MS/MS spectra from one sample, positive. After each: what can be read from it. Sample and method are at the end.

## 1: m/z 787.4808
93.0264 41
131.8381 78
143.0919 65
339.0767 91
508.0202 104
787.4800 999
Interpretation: No confident match or formula. Eluted at 9.0 min.

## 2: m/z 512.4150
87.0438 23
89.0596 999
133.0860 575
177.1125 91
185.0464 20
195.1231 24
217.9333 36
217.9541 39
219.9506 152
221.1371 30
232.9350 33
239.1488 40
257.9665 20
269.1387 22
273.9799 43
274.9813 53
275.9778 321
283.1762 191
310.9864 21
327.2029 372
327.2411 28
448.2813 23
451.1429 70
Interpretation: C26H58NO8+; most likely C26H54O8 as [M+NH4]+. No structure assigned. (p = 0.92). Eluted at 9.7 min.
Chance of each structure for C26H54O8 [M+NH4]+: 0.30 Dodecylheptaglycol, CCCCCCCCCCCCOCCOCCOCCOCCOCCOCCOCCO | 0.05 CCCCCCCCCCC(C)OCCOCCOCCOCCOCCOCCOCCO (in silico) | 0.65 none of these
Peaks: m/z 89.0596 C4H9O2+ | m/z 177.1125 C8H17O4+ | m/z 239.1488 C10H23O6+

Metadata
Organism or sample type: Escherichia coli
MS platform: Orbitrap ID-X
Method: Orbitrap ID-X LC-MS/MS
Extract: methanol pellet extraction
Study: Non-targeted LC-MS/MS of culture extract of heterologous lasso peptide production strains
